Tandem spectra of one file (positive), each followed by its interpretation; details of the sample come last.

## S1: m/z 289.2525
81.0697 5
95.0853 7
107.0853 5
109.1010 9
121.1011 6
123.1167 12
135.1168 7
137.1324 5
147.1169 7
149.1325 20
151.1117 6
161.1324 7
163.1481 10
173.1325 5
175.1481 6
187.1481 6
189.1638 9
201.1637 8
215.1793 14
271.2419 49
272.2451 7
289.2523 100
Ion formula C20H33O+; adduct and structure open. Class: Prenol lipids. Confidence 1.00. Observed at 1102 s.
Peak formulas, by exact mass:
81.0697: C6H9+
95.0853: C7H11+
107.0853: C8H11+
109.1010: C8H13+
121.1011: C9H13+
123.1167: C9H15+
135.1168: C10H15+
137.1324: C10H17+
147.1169: C11H15+
149.1325: C11H17+
151.1117: C10H15O+
161.1324: C12H17+
163.1481: C12H19+
173.1325: C13H17+
175.1481: C13H19+
187.1481: C14H19+
189.1638: C14H21+
201.1637: C15H21+ (C5H12O lost)
215.1793: C16H23+ (C4H10O lost)
271.2419: C20H31+ (H2O lost)
289.2523: C20H33O+ precursor

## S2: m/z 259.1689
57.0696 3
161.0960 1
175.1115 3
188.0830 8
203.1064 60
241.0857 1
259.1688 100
Ion formula C17H23O2+; adduct and structure open. Confidence 0.99. Observed at 1103 s.
Peak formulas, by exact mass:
57.0696: C4H9+
175.1115: C12H15O+ (C5H8O lost)
188.0830: C12H12O2+•
203.1064: C13H15O2+ (C4H8 lost)
259.1688: C17H23O2+ precursor

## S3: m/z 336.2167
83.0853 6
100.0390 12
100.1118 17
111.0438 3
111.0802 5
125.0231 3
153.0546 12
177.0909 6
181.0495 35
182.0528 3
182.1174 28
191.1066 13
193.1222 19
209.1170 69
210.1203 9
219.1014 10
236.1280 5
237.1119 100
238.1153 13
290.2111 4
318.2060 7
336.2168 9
Ion C19H30NO4+, likely [M+H]+ of C19H29NO4; structure open. Confidence 0.97. Observed at 1105 s.
Peak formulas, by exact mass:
83.0853: C6H11+
100.0390: C4H6NO2+
100.1118: C6H14N+
111.0802: C7H11O+
153.0546: C8H9O3+
177.0909: C11H13O2+
181.0495: C9H9O4+
182.1174: C10H16NO2+
191.1066: C12H15O2+
193.1222: C12H17O2+
209.1170: C12H17O3+
219.1014: C13H15O3+
236.1280: C13H18NO3+
237.1119: C13H17O4+ (C6H13N lost)
290.2111: C18H28NO2+ (CH2O2 lost)
318.2060: C19H28NO3+ (H2O lost)
336.2168: C19H30NO4+ precursor

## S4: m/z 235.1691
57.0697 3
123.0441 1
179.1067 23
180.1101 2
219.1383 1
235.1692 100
Best structure, with high confidence: 3,5-Ditert-butyl-4-hydroxybenzaldehyde, CC(C)(C)c1cc(C=O)cc(C(C)(C)C)c1O (C15H22O2, [M+H]+). Confidence 0.91. Observed at 1106 s.
Peak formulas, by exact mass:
57.0697: C4H9+ from *C(C)(C)C
179.1067: C11H15O2+ from *c1cc(C=O)cc(C(C)(C)C)c1O
235.1692: C15H23O2+ precursor
Candidates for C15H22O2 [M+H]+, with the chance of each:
0.91 3,5-Ditert-butyl-4-hydroxybenzaldehyde, CC(C)(C)c1cc(C=O)cc(C(C)(C)C)c1O
0.05 3,5-Di-tert-butylsalicylaldehyde, CC(C)(C)c1cc(C=O)c(O)c(C(C)(C)C)c1
0.04 other

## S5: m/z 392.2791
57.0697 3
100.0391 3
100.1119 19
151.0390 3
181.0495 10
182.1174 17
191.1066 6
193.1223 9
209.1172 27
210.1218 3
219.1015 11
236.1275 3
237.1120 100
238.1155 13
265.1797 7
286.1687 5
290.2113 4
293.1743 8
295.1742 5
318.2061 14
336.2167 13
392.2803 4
Ion formula C23H38NO4+; adduct and structure open. Confidence 0.96. Observed at 1108 s.
Peak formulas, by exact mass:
100.1119: C6H14N+
181.0495: C9H9O4+
182.1174: C10H16NO2+
191.1066: C12H15O2+
193.1223: C12H17O2+
209.1172: C12H17O3+
219.1015: C13H15O3+
237.1120: C13H17O4+
265.1797: C16H25O3+
290.2113: C18H28NO2+
293.1743: C17H25O4+ (C6H13N lost)
318.2061: C19H28NO3+ (C4H10O lost)
336.2167: C19H30NO4+ (C4H8 lost)
392.2803: C23H38NO4+ precursor

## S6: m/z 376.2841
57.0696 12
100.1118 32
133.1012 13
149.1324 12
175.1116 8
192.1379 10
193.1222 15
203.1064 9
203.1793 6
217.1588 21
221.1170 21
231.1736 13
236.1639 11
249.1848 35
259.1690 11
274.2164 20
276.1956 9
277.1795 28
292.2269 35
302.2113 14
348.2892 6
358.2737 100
Ion formula C23H38NO3+; adduct and structure open. Confidence 0.99. Observed at 1111 s.
Peak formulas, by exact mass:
57.0696: C4H9+
100.1118: C6H14N+
133.1012: C10H13+
149.1324: C11H17+
175.1116: C12H15O+
192.1379: C12H18NO+
193.1222: C12H17O2+
203.1064: C13H15O2+
203.1793: C15H23+
217.1588: C15H21O+
221.1170: C13H17O3+
231.1736: C16H23O+
236.1639: C14H22NO2+
249.1848: C16H25O2+
259.1690: C17H23O2+
274.2164: C18H28NO+
276.1956: C17H26NO2+
277.1795: C17H25O3+ (C6H13N lost)
292.2269: C18H30NO2+ (C5H8O lost)
302.2113: C19H28NO2+ (C4H10O lost)
348.2892: C22H38NO2+ (CO lost)
358.2737: C23H36NO2+ (H2O lost)

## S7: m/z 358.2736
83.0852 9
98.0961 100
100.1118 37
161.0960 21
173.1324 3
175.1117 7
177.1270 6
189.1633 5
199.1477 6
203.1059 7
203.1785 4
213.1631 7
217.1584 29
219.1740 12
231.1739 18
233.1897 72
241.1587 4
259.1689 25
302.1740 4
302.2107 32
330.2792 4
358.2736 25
Ion formula C23H36NO2+; adduct and structure open. Confidence 0.94. Observed at 1112 s.
Peak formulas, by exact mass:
83.0852: C6H11+
98.0961: C6H12N+
100.1118: C6H14N+
161.0960: C11H13O+
175.1117: C12H15O+
177.1270: C12H17O+
189.1633: C14H21+
199.1477: C15H19+
203.1059: C13H15O2+
203.1785: C15H23+
213.1631: C16H21+
217.1584: C15H21O+
219.1740: C15H23O+
231.1739: C16H23O+
233.1897: C16H25O+
241.1587: C17H21O+
259.1689: C17H23O2+ (C6H13N lost)
302.2107: C19H28NO2+ (C4H8 lost)
330.2792: C22H36NO+ (CO lost)
358.2736: C23H36NO2+ precursor

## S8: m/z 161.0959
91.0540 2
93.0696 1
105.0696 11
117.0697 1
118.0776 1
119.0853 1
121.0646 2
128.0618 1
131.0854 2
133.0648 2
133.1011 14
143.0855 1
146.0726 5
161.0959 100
Ion formula C11H13O+; adduct and structure open. Confidence 1.00. Observed at 1116 s.
Peak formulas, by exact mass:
91.0540: C7H7+ (C4H6O lost)
93.0696: C7H9+ (C4H4O lost)
105.0696: C8H9+ (C3H4O lost)
117.0697: C9H9+ (C2H4O lost)
121.0646: C8H9O+ (C3H4 lost)
131.0854: C10H11+ (CH2O lost)
133.0648: C9H9O+ (C2H4 lost)
133.1011: C10H13+ (CO lost)
143.0855: C11H11+ (H2O lost)
146.0726: C10H10O+•
161.0959: C11H13O+ precursor

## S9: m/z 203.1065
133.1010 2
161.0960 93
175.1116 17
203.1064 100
Ion formula C13H15O2+; adduct and structure open. Confidence 1.00. Observed at 1117 s.
Peak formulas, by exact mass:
161.0960: C11H13O+ (C2H2O lost)
175.1116: C12H15O+ (CO lost)
203.1064: C13H15O2+ precursor

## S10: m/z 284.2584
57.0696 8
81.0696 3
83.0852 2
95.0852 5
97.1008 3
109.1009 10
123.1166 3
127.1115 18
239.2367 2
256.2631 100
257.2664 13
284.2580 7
Ion formula C17H34NO2+; adduct and structure open. Confidence 0.99. Observed at 1118 s.
Peak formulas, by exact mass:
57.0696: C4H9+
95.0852: C7H11+
109.1009: C8H13+
127.1115: C8H15O+
256.2631: C16H34NO+ (CO lost)
284.2580: C17H34NO2+ precursor

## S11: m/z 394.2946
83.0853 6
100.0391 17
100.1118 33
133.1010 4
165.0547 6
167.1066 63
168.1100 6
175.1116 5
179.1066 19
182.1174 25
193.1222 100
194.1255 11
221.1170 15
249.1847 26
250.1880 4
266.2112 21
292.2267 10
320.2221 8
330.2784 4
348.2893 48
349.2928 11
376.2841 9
Ion formula C23H40NO4+; adduct and structure open. Confidence 1.00. Observed at 1119 s.
Peak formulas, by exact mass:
83.0853: C6H11+
100.0391: C4H6NO2+
100.1118: C6H14N+
133.1010: C10H13+
165.0547: C9H9O3+
167.1066: C10H15O2+
175.1116: C12H15O+
179.1066: C11H15O2+
182.1174: C10H16NO2+
193.1222: C12H17O2+
221.1170: C13H17O3+
249.1847: C16H25O2+
266.2112: C16H28NO2+
292.2267: C18H30NO2+
320.2221: C19H30NO3+ (C4H10O lost)
330.2784: C22H36NO+ (CH2O2 + H2O lost)
348.2893: C22H38NO2+ (CH2O2 lost)
376.2841: C23H38NO3+ (H2O lost)

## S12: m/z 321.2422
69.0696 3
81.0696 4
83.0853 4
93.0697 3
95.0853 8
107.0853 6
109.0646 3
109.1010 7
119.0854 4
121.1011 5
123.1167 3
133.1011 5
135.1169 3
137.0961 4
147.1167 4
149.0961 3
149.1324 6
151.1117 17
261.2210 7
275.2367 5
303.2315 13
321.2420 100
Ion formula C20H33O3+; adduct and structure open. Confidence 1.00. Observed at 1123 s.
Peak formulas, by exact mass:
69.0696: C5H9+
81.0696: C6H9+
83.0853: C6H11+
93.0697: C7H9+
95.0853: C7H11+
107.0853: C8H11+
109.0646: C7H9O+
109.1010: C8H13+
119.0854: C9H11+
121.1011: C9H13+
123.1167: C9H15+
133.1011: C10H13+
135.1169: C10H15+
137.0961: C9H13O+
147.1167: C11H15+
149.0961: C10H13O+
149.1324: C11H17+
151.1117: C10H15O+
261.2210: C18H29O+ (C2H4O2 lost)
275.2367: C19H31O+ (CH2O2 lost)
303.2315: C20H31O2+ (H2O lost)
321.2420: C20H33O3+ precursor

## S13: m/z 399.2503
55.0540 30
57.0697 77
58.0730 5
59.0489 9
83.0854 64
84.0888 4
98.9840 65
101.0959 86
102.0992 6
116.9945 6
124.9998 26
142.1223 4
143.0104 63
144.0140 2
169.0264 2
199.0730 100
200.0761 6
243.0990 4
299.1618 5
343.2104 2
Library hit: Tri(butoxyethyl)phosphate; C18H39O7P; [M+H]+; CCCCOCCOP(=O)(OCCOCCCC)OCCOCCCC. A positional isomer or stereoisomer could give the same spectrum. Belongs to Organic acids and derivatives / Organic phosphoric acids and derivatives. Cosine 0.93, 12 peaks. Observed at 1130 s.
Peak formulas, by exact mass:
55.0540: C4H7+
57.0697: C4H9+
59.0489: C3H7O+
83.0854: C6H11+
98.9840: H4O4P+
101.0959: C6H13O+
124.9998: C2H6O4P+
143.0104: C2H8O5P+
199.0730: C6H16O5P+
243.0990: C8H20O6P+
299.1618: C12H28O6P+

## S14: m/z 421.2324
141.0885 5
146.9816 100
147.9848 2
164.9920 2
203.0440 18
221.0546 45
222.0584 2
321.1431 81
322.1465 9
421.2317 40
Ion C18H39NaO7P+, likely [M+Na]+ of C18H39O7P; structure open. Class: Organic phosphoric acids and derivatives. Confidence 1.00. Observed at 1131 s.
Peak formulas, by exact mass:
141.0885: C6H14NaO2+
146.9816: C2H5NaO4P+
203.0440: C6H13NaO4P+
221.0546: C6H15NaO5P+
321.1431: C12H27NaO6P+
421.2317: C18H39NaO7P+ precursor
Candidates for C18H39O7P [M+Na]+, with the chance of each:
0.17 Tri(butoxyethyl)phosphate, CCCCOCCOP(=O)(OCCOCCCC)OCCOCCCC
0.83 other

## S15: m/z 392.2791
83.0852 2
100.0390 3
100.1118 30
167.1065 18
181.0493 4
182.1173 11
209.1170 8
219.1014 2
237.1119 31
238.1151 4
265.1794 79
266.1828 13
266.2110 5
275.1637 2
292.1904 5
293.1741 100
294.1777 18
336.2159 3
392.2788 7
Ion C23H38NO4+, likely [M+H]+ of C23H37NO4; structure open. Confidence 0.94. Observed at 1131 s.
Peak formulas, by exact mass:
100.1118: C6H14N+
167.1065: C10H15O2+
182.1173: C10H16NO2+
209.1170: C12H17O3+
237.1119: C13H17O4+
265.1794: C16H25O3+
266.2110: C16H28NO2+
292.1904: C17H26NO3+
293.1741: C17H25O4+ (C6H13N lost)
392.2788: C23H38NO4+ precursor

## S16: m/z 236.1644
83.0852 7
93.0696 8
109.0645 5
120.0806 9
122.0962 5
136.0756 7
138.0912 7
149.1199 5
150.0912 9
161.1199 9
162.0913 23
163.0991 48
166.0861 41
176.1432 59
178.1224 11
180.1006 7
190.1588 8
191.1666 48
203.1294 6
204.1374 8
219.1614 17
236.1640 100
Ion C14H22NO2+, likely [M+H]+ of C14H21NO2; structure open. Confidence 0.94. Observed at 1133 s.
Peak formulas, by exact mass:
83.0852: C6H11+
93.0696: C7H9+
109.0645: C7H9O+
120.0806: C8H10N+
122.0962: C8H12N+
136.0756: C8H10NO+
138.0912: C8H12NO+ (C6H10O lost)
150.0912: C9H12NO+ (C5H10O lost)
161.1199: C11H15N+•
162.0913: C10H12NO+ (C4H10O lost)
163.0991: C10H13NO+•
166.0861: C9H12NO2+ (C5H10 lost)
176.1432: C12H18N+ (C2H4O2 lost)
178.1224: C11H16NO+ (C3H6O lost)
190.1588: C13H20N+ (CH2O2 lost)
191.1666: C13H21N+•
203.1294: C13H17NO+•
204.1374: C13H18NO+ (CH4O lost)
219.1614: C14H21NO+•
236.1640: C14H22NO2+ precursor

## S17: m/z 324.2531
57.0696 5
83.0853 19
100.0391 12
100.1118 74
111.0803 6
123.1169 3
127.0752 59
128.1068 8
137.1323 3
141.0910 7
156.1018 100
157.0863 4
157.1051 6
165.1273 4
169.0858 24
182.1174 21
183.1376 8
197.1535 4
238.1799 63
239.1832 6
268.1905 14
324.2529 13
Ion C19H34NO3+, likely [M+H]+ of C19H33NO3; structure open. Confidence 0.95. Observed at 1134 s.
Peak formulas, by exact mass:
57.0696: C4H9+
83.0853: C6H11+
100.0391: C4H6NO2+
100.1118: C6H14N+
111.0803: C7H11O+
127.0752: C7H11O2+
128.1068: C7H14NO+
141.0910: C8H13O2+
156.1018: C8H14NO2+
165.1273: C11H17O+
169.0858: C9H13O3+
182.1174: C10H16NO2+
183.1376: C11H19O2+
197.1535: C12H21O2+
238.1799: C14H24NO2+ (C5H10O lost)
268.1905: C15H26NO3+ (C4H8 lost)
324.2529: C19H34NO3+ precursor

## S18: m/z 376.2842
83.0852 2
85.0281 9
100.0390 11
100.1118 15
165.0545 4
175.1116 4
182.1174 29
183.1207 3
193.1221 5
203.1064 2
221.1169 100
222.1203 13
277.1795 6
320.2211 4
Ion formula C23H38NO3+; adduct and structure open. Confidence 0.97. Observed at 1140 s.
Peak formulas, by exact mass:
85.0281: C4H5O2+
100.0390: C4H6NO2+
100.1118: C6H14N+
165.0545: C9H9O3+
182.1174: C10H16NO2+
193.1221: C12H17O2+
221.1169: C13H17O3+
277.1795: C17H25O3+ (C6H13N lost)

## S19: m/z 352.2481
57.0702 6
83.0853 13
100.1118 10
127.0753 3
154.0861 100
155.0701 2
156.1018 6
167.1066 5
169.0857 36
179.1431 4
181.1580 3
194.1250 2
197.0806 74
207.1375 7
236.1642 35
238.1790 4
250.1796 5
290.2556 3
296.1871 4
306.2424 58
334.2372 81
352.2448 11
Ion formula C20H34NO4+; adduct and structure open. Confidence 1.00. Observed at 1143 s.
Peak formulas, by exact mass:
57.0702: C4H9+
83.0853: C6H11+
100.1118: C6H14N+
154.0861: C8H12NO2+
156.1018: C8H14NO2+
167.1066: C10H15O2+
169.0857: C9H13O3+
179.1431: C12H19O+
197.0806: C10H13O4+
207.1375: C13H19O2+
236.1642: C14H22NO2+
238.1790: C14H24NO2+
250.1796: C15H24NO2+
306.2424: C19H32NO2+ (CH2O2 lost)
334.2372: C20H32NO3+ (H2O lost)
352.2448: C20H34NO4+ precursor

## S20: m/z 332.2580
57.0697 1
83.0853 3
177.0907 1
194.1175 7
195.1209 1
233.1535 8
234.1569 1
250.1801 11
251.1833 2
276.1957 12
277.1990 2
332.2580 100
Ion C21H34NO2+, likely [M+H]+ of C21H33NO2; structure open. Class: Benzene and substituted derivatives. Confidence 0.99. Observed at 1152 s.
Peak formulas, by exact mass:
57.0697: C4H9+
83.0853: C6H11+
177.0907: C11H13O2+
194.1175: C11H16NO2+
233.1535: C15H21O2+ (C6H13N lost)
250.1801: C15H24NO2+ (C6H10 lost)
276.1957: C17H26NO2+ (C4H8 lost)
332.2580: C21H34NO2+ precursor
Candidates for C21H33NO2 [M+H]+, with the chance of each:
0.43 3,5-ditert-butyl-N-cyclohexyl-4-hydroxybenzamide, CC(C)(C)c1cc(C(=O)NC2CCCCC2)cc(C(C)(C)C)c1O
0.03 CC(C)(C)c1cc(C2=NC(C(C)(C)C)CO2)c(O)c(C(C)(C)C)c1
0.54 other

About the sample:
Sample origin: Ostreopsis
MS platform: LTQ Orbitrap Elite
Run details: material: culture supernatant; extract: PPL solid phase extraction at pH 8
Study: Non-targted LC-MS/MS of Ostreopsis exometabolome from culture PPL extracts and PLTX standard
Tags: Ostreopsis, DOM, exometabolome
